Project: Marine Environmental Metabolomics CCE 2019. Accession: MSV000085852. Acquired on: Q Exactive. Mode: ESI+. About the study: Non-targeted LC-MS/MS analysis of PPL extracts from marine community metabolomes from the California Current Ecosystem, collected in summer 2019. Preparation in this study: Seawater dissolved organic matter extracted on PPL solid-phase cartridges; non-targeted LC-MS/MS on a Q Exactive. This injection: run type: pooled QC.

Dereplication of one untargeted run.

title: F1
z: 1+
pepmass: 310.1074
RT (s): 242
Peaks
136.0070[10]
182.0600[16]
210.0561[48] [C13H8NO2+]
210.0914[37] [C14H12NO+]
238.0863[306] [C15H12NO2+ loss of C3H4O2]
247.1337[10]
275.1272[13]
282.0761[411] [C16H12NO4+ loss of C2H4]
293.1055[10]
293.1389[15]
310.1075[999] [C18H16NO4+ precursor]
-> Tentative composition C18H16NO4+. Confidence 0.58.

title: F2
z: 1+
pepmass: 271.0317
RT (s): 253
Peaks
92.0500[228] [C6H6N+ (piece *c1ccc(N)cc1)]
108.0448[378] [C6H6NO+]
110.0605[29] [C6H8NO+]
116.0280[40] [C3H6N3S+]
156.0115[999] [C6H6NO2S+ (piece *S(=O)(=O)c1ccc(N)cc1)]
271.0319[125] [C9H11N4O2S2+ precursor]
-> sulfamethizole, C9H10N4O2S2, [M+H]+, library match (level 2). SMILES c1cc(N)ccc1S(=O)(=O)Nc1nnc(C)s1. Belongs to Benzene and substituted derivatives.

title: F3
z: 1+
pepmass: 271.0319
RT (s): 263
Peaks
92.0500[140] [C6H6N+ (piece *c1ccc(N)cc1)]
108.0448[379] [C6H6NO+]
110.0605[59] [C6H8NO+]
116.0281[39] [C3H6N3S+]
156.0115[999] [C6H6NO2S+ (piece *S(=O)(=O)c1ccc(N)cc1)]
271.0321[142] [C9H11N4O2S2+ precursor]
-> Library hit: sulfamethizole; C9H10N4O2S2; [M+H]+; c1cc(N)ccc1S(=O)(=O)Nc1nnc(C)s1.

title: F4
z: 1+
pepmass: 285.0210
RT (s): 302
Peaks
92.0501[126] [C6H6N+ (piece *c1ccc(N)cc1)]
108.0448[376] [C6H6NO+]
110.0606[42] [C6H8NO+]
130.0167[38] [C4H5ClN3+ (piece *Nc1ccc(Cl)nn1)]
156.0115[999] [C6H6NO2S+ (piece *S(=O)(=O)c1ccc(N)cc1)]
285.0211[174] [C10H10ClN4O2S+ precursor]
-> Level 2: Sulfachloropyridazine | C10H9ClN4O2S | [M+H]+ | S(=O)(=O)(Nc1ccc(Cl)nn1)c1ccc(N)cc1. (Benzene and substituted derivatives)

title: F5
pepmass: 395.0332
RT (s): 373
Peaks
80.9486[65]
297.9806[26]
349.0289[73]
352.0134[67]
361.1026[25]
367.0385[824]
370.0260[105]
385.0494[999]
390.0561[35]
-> No confident match or formula.

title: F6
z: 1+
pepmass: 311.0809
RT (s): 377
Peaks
92.0500[109] [C6H6N+ (piece *c1ccc(N)cc1)]
108.0448[308] [C6H6NO+]
110.0604[33] [C6H8NO+]
127.0504[23] [C5H7N2O2+]
154.0612[31] [C6H8N3O2+ (piece *Nc1cc(OC)nc(OC)n1)]
155.0689[43]
156.0115[577] [C6H6NO2S+ (piece *S(=O)(=O)c1ccc(N)cc1)]
156.0768[687] [C6H10N3O2+ (piece *Nc1cc(OC)nc(OC)n1)]
173.0584[39]
218.0231[114] [C6H8N3O4S+ (piece *S(=O)(=O)Nc1cc(OC)nc(OC)n1)]
230.0797[35]
236.0333[17]
245.1034[209] [C12H13N4O2+ loss of H2O2S]
311.0808[999] [C12H15N4O4S+ precursor]
-> [M+H]+, C12H14N4O4S, O(C)c1cc(NS(=O)(=O)c2ccc(N)cc2)nc(OC)n1, Sulfadimethoxine [level 2]

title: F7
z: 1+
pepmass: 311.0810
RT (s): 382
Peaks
92.0501[104] [C6H6N+ (piece *c1ccc(N)cc1)]
108.0449[320] [C6H6NO+]
110.0603[44] [C6H8NO+]
127.0504[23] [C5H7N2O2+]
154.0615[36] [C6H8N3O2+ (piece *Nc1cc(OC)nc(OC)n1)]
155.0694[44]
156.0116[568] [C6H6NO2S+ (piece *S(=O)(=O)c1ccc(N)cc1)]
156.0770[699] [C6H10N3O2+ (piece *Nc1cc(OC)nc(OC)n1)]
173.0583[48]
191.1069[17]
209.1172[58]
218.0235[114] [C6H8N3O4S+ (piece *S(=O)(=O)Nc1cc(OC)nc(OC)n1)]
230.0789[24]
233.1172[18]
237.1125[56]
245.1033[195] [C12H13N4O2+ loss of H2O2S]
293.1385[21]
311.0810[999] [C12H15N4O4S+ precursor]
-> [M+H]+, C12H14N4O4S, COc1cc(NS(=O)(=O)c2ccc(N)cc2)nc(OC)n1, Sulfadimethoxine [level 2]

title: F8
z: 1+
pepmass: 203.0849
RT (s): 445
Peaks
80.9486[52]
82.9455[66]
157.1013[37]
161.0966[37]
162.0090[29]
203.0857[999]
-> Unassigned.

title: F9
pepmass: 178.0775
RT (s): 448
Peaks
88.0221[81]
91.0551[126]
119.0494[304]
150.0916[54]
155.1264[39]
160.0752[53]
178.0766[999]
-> No annotation.

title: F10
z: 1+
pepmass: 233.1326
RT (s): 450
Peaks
91.0549[360] [C7H7+]
105.0704[179] [C8H9+]
115.0547[24] [C9H7+]
117.0703[158] [C9H9+]
129.0702[27] [C10H9+]
141.0701[16] [C11H9+ loss of C7H8]
145.1007[12]
155.0858[93] [C12H11+ loss of C6H6]
178.0782[37] [C14H10+•]
187.1127[17]
191.0859[149] [C15H11+ loss of C3H6]
192.0930[18]
203.0860[28] [C16H11+ loss of C2H6]
204.0934[55] [C16H12+•]
205.1016[98] [C16H13+ loss of C2H4]
218.1092[163] [C17H14+•]
231.1179[11]
233.1329[999] [C18H17+ precursor]
-> Ion formula C18H17+; adduct and structure open. Confidence 1.00.

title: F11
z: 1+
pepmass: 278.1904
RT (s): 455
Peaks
84.0814[78] [C5H10N+]
91.0548[331] [C7H7+ benzyl/tropylium]
105.0703[270] [C8H9+]
117.0702[253] [C9H9+]
129.0701[27] [C10H9+]
141.0700[13] [C11H9+]
155.0856[84] [C12H11+]
178.0778[35]
179.0856[33] [C14H11+ loss of C6H13N]
191.0856[154] [C15H11+ loss of C5H13N]
193.1013[16] [C15H13+ loss of C5H11N]
203.0852[12]
204.0935[23]
205.1013[75] [C16H13+ (piece *C=C1c2ccccc2CCc2ccccc21)]
207.1168[10] [C16H15+ (piece *C=C1c2ccccc2CCc2ccccc21)]
218.1091[83] [C17H14+•]
233.1326[449] [C18H17+ loss of C2H7N]
278.1903[999] [C20H24N+ precursor]
-> [M+H]+, C20H23N, CN(C)CCC=C1c2ccccc2CCc2ccccc21, Amitriptyline [level 2]. Compound class: Benzenoids > Dibenzocycloheptenes.

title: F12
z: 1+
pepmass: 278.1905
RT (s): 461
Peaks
84.0815[80] [C5H10N+]
91.0548[331] [C7H7+ benzyl/tropylium]
105.0704[266] [C8H9+]
117.0702[236] [C9H9+]
129.0702[28] [C10H9+]
141.0701[15] [C11H9+]
155.0857[86] [C12H11+]
178.0780[28]
179.0856[36] [C14H11+ loss of C6H13N]
191.0857[140] [C15H11+ loss of C5H13N]
193.1016[17] [C15H13+ loss of C5H11N]
203.0856[10]
204.0936[24]
205.1013[64] [C16H13+ (piece *C=C1c2ccccc2CCc2ccccc21)]
207.1175[10] [C16H15+ (piece *C=C1c2ccccc2CCc2ccccc21)]
218.1092[76] [C17H14+•]
233.1327[434] [C18H17+ loss of C2H7N]
278.1905[999] [C20H24N+ precursor]
-> Amitriptyline, C20H23N, [M+H]+, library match (level 2). SMILES c1cccc2c1C(=CCCN(C)C)c1ccccc1CC2. Belongs to Benzenoids / Dibenzocycloheptenes.

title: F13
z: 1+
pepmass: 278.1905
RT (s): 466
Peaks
84.0814[76] [C5H10N+]
91.0548[323] [C7H7+ benzyl/tropylium]
105.0703[249] [C8H9+]
117.0702[239] [C9H9+]
129.0702[25] [C10H9+]
141.0700[15] [C11H9+]
155.0856[82] [C12H11+]
178.0778[31]
179.0855[31] [C14H11+ loss of C6H13N]
191.0856[131] [C15H11+ loss of C5H13N]
193.1012[15] [C15H13+ loss of C5H11N]
203.0863[11]
204.0931[19]
205.1014[64] [C16H13+ (piece *C=C1c2ccccc2CCc2ccccc21)]
207.1171[11] [C16H15+ (piece *C=C1c2ccccc2CCc2ccccc21)]
218.1091[73] [C17H14+•]
233.1327[412] [C18H17+ loss of C2H7N]
278.1905[999] [C20H24N+ precursor]
-> Level 2: Amitriptyline | C20H23N | [M+H]+ | CN(C)CCC=C1c2ccccc2CCc2ccccc21. Belongs to Benzenoids / Dibenzocycloheptenes.

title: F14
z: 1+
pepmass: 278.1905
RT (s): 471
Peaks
84.0814[79] [C5H10N+]
91.0548[309] [C7H7+ benzyl/tropylium]
105.0704[247] [C8H9+]
117.0702[242] [C9H9+]
129.0699[27] [C10H9+]
141.0701[12] [C11H9+]
155.0856[72] [C12H11+]
178.0778[33]
179.0853[34] [C14H11+ loss of C6H13N]
191.0856[145] [C15H11+ loss of C5H13N]
193.1013[17] [C15H13+ loss of C5H11N]
203.0852[14]
204.0934[19]
205.1014[64] [C16H13+ (piece *C=C1c2ccccc2CCc2ccccc21)]
207.1166[10] [C16H15+ (piece *C=C1c2ccccc2CCc2ccccc21)]
218.1090[71] [C17H14+•]
233.1327[431] [C18H17+ loss of C2H7N]
278.1904[999] [C20H24N+ precursor]
-> Level 2: Amitriptyline | C20H23N | [M+H]+ | C(CC=C1c2ccccc2CCc2ccccc21)N(C)C

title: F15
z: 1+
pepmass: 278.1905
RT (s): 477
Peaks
84.0814[81] [C5H10N+]
91.0548[310] [C7H7+ benzyl/tropylium]
105.0703[262] [C8H9+]
115.0549[9] [C9H7+]
117.0702[258] [C9H9+]
129.0703[25] [C10H9+]
141.0697[13] [C11H9+]
155.0856[82] [C12H11+]
178.0778[32]
179.0858[39] [C14H11+ loss of C6H13N]
191.0856[150] [C15H11+ loss of C5H13N]
193.1013[9] [C15H13+ loss of C5H11N]
203.0855[11]
204.0936[17]
205.1009[67] [C16H13+ (piece *C=C1c2ccccc2CCc2ccccc21)]
218.1089[73] [C17H14+•]
233.1326[421] [C18H17+ loss of C2H7N]
278.1904[999] [C20H24N+ precursor]
-> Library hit: Amitriptyline; C20H23N; [M+H]+; CN(C)CCC=C1c2ccccc2CCc2ccccc21.

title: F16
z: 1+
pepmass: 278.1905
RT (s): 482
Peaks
84.0814[62] [C5H10N+]
91.0548[316] [C7H7+ benzyl/tropylium]
105.0703[252] [C8H9+]
117.0702[263] [C9H9+]
129.0697[30] [C10H9+]
141.0700[15] [C11H9+]
155.0855[83] [C12H11+]
178.0775[24]
179.0857[28] [C14H11+ loss of C6H13N]
191.0856[139] [C15H11+ loss of C5H13N]
193.1017[14] [C15H13+ loss of C5H11N]
203.0850[11]
204.0936[26]
205.1013[66] [C16H13+ (piece *C=C1c2ccccc2CCc2ccccc21)]
207.1177[12] [C16H15+ (piece *C=C1c2ccccc2CCc2ccccc21)]
218.1094[64] [C17H14+•]
233.1325[448] [C18H17+ loss of C2H7N]
278.1905[999] [C20H24N+ precursor]
-> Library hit: Amitriptyline; C20H23N; [M+H]+; C(CCN(C)C)=C1c2ccccc2CCc2ccccc21. Compound class: Dibenzocycloheptenes.

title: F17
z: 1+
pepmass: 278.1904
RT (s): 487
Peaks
84.0815[83] [C5H10N+]
91.0548[323] [C7H7+ benzyl/tropylium]
105.0703[252] [C8H9+]
117.0703[251] [C9H9+]
129.0700[21] [C10H9+]
141.0696[10] [C11H9+]
155.0856[86] [C12H11+]
178.0778[31]
179.0853[32] [C14H11+ loss of C6H13N]
191.0857[147] [C15H11+ loss of C5H13N]
193.1012[11] [C15H13+ loss of C5H11N]
203.0861[14]
204.0938[22]
205.1016[80] [C16H13+ (piece *C=C1c2ccccc2CCc2ccccc21)]
218.1090[65] [C17H14+•]
231.1167[11]
233.1326[478] [C18H17+ loss of C2H7N]
278.1904[999] [C20H24N+ precursor]
-> C20H23N, seen as [M+H]+. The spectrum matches Amitriptyline, CN(C)CCC=C1c2ccccc2CCc2ccccc21 (MSI level 2). (Benzenoids / Dibenzocycloheptenes)

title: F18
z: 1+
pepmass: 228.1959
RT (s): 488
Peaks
81.0705[415] [C6H9+]
83.0862[379] [C6H11+]
93.0703[137] [C7H9+]
95.0861[999] [C7H11+]
97.0652[98] [C6H9O+]
97.1018[223] [C7H13+]
109.1016[705] [C8H13+]
111.0808[97] [C7H11O+]
119.0858[223] [C9H11+]
133.1013[218] [C10H13+ loss of C3H13NO2]
137.0964[84]
147.1173[97] [C11H15+ loss of C2H11NO2]
149.1328[79] [C11H17+ loss of C2H9NO2]
151.1488[84] [C11H19+ loss of C2H7NO2]
175.1483[580] [C13H19+ loss of 2 H2O + NH3]
193.1591[301] [C13H21O+ loss of H2O + NH3]
211.1702[89] [C13H23O2+ loss of NH3]
228.1969[118] [C13H26NO2+ precursor]
-> Ion formula C13H26NO2+; adduct and structure open. Confidence 1.00.

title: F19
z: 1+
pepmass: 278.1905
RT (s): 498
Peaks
84.0814[86] [C5H10N+]
91.0548[365] [C7H7+ benzyl/tropylium]
105.0704[261] [C8H9+]
117.0703[263] [C9H9+]
129.0699[24] [C10H9+]
141.0700[15] [C11H9+]
155.0860[80] [C12H11+]
178.0776[28]
179.0853[33] [C14H11+ loss of C6H13N]
191.0857[154] [C15H11+ loss of C5H13N]
193.1015[16] [C15H13+ loss of C5H11N]
203.0873[11]
204.0931[15]
205.1016[70] [C16H13+ (piece *C=C1c2ccccc2CCc2ccccc21)]
218.1093[82] [C17H14+•]
233.1087[18]
233.1326[454] [C18H17+ loss of C2H7N]
278.1905[999] [C20H24N+ precursor]
-> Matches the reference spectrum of Amitriptyline. Formula C20H23N, ion [M+H]+, structure CN(C)CCC=C1c2ccccc2CCc2ccccc21. Compound class: Benzenoids / Dibenzocycloheptenes.

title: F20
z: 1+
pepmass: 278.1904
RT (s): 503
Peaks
84.0814[74] [C5H10N+]
91.0548[335] [C7H7+]
105.0703[239] [C8H9+]
117.0702[244] [C9H9+]
129.0704[30] [C10H9+]
141.0703[13]
155.0858[88] [C12H11+]
178.0774[29]
179.0852[42] [C14H11+ loss of C6H13N]
191.0856[119] [C15H11+ loss of C5H13N]
192.0907[10]
193.1012[15]
203.0863[16]
204.0940[27]
205.1010[59] [C16H13+ loss of C4H11N]
218.1084[58]
233.1325[415] [C18H17+ loss of C2H7N]
278.1905[999] [C20H24N+ precursor]
-> Ion formula C20H24N+; adduct and structure open. Confidence 1.00.

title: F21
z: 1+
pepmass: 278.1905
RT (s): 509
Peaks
84.0814[85] [C5H10N+]
91.0548[370] [C7H7+]
105.0703[305] [C8H9+]
117.0702[253] [C9H9+]
129.0697[21] [C10H9+]
155.0738[16]
155.0849[77]
178.0781[28]
179.0859[33] [C14H11+ loss of C6H13N]
191.0858[137] [C15H11+ loss of C5H13N]
203.0868[17]
204.0926[16]
205.1006[61]
218.1081[79]
233.1326[460] [C18H17+ loss of C2H7N]
233.2189[14]
260.1305[17]
278.1905[999] [C20H24N+ precursor]
-> Ion formula C20H24N+; adduct and structure open. Likely class: Dibenzocycloheptenes. Confidence 1.00.

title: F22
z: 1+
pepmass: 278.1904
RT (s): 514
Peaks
84.0814[91] [C5H10N+]
91.0548[352] [C7H7+ benzyl/tropylium]
105.0703[275] [C8H9+]
117.0703[227] [C9H9+]
129.0701[35] [C10H9+]
141.0699[19] [C11H9+]
155.0855[78] [C12H11+]
178.0774[33]
179.0858[38] [C14H11+ loss of C6H13N]
191.0856[146] [C15H11+ loss of C5H13N]
193.1010[18] [C15H13+ loss of C5H11N]
198.0924[14]
204.0933[27]
205.1012[64] [C16H13+ (piece *C=C1c2ccccc2CCc2ccccc21)]
218.1088[77] [C17H14+•]
233.1328[449] [C18H17+ loss of C2H7N]
260.0910[15]
278.1907[999] [C20H24N+ precursor]
-> Neutral formula C20H23N ([M+H]+); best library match Amitriptyline, SMILES CN(C)CCC=C1c2ccccc2CCc2ccccc21. Compound class: Dibenzocycloheptenes.

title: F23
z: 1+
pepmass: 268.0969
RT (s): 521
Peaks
184.1122[79] [C13H14N+ loss of C3O3]
212.1072[190] [C14H14NO+ loss of C2O2]
240.1019[15] [C15H14NO2+ loss of CO]
268.0970[999] [C16H14NO3+ precursor]
-> Ion formula C16H14NO3+; adduct and structure open. Likely class: Coumarins and derivatives. Confidence 1.00.
Structure candidates, most likely first: 0.30 Coumarin 343, O=C(O)c1cc2cc3c4c(c2oc1=O)CCCN4CCC3 as [M+H-H2O]+; 0.04 Cc1cc(=O)oc2c1c(=O)n1c3c(cccc23)CCC1 as [M+H]+; 0.66 other

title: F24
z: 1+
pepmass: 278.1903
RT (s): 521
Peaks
81.0705[20]
84.0816[83] [C5H10N+]
91.0548[330] [C7H7+ benzyl/tropylium]
99.9025[13]
105.0703[283] [C8H9+]
117.0703[268] [C9H9+]
155.0859[74] [C12H11+]
161.0968[16]
179.0857[49] [C14H11+ loss of C6H13N]
191.0859[136] [C15H11+ loss of C5H13N]
205.1019[49] [C16H13+ (piece *C=C1c2ccccc2CCc2ccccc21)]
209.9599[16]
218.1097[85] [C17H14+•]
233.1328[442] [C18H17+ loss of C2H7N]
260.1285[20]
278.1908[999] [C20H24N+ precursor]
-> Putatively Amitriptyline (C20H23N, [M+H]+): c12ccccc1C(=CCCN(C)C)c1ccccc1CC2

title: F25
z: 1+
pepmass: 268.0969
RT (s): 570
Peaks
184.1122[98] [C13H14N+ loss of C3O3]
212.1071[244] [C14H14NO+ loss of C2O2]
240.1021[20] [C15H14NO2+ loss of CO]
268.0969[999] [C16H14NO3+ precursor]
-> Ion formula C16H14NO3+; adduct and structure open. Likely class: Coumarins and derivatives. Confidence 1.00.
Structure candidates, most likely first: 0.30 Coumarin 343, O=C(O)c1cc2cc3c4c(c2oc1=O)CCCN4CCC3 as [M+H-H2O]+; 0.04 Cc1cc(=O)oc2c1c(=O)n1c3c(cccc23)CCC1 as [M+H]+; 0.66 other

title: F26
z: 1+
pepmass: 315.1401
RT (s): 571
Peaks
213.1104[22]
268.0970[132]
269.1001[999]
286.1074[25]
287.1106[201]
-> Not annotated.

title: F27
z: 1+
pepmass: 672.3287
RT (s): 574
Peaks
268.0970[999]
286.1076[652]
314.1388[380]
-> Unassigned.

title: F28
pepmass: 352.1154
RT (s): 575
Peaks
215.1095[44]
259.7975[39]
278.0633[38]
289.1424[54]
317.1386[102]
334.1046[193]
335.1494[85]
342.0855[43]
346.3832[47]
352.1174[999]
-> Unknown.

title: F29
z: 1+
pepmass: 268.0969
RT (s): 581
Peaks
83.0860[6]
184.1122[80] [C13H14N+ loss of C3O3]
212.1072[192] [C14H14NO+ loss of C2O2]
240.1016[17] [C15H14NO2+ loss of CO]
268.0970[999] [C16H14NO3+ precursor]
-> Ion formula C16H14NO3+; adduct and structure open. Likely class: Coumarins and derivatives. Confidence 1.00.
Structure candidates, most likely first: 0.30 Coumarin 343, O=C(O)c1cc2cc3c4c(c2oc1=O)CCCN4CCC3 as [M+H-H2O]+; 0.04 Cc1cc(=O)oc2c1c(=O)n1c3c(cccc23)CCC1 as [M+H]+; 0.66 other
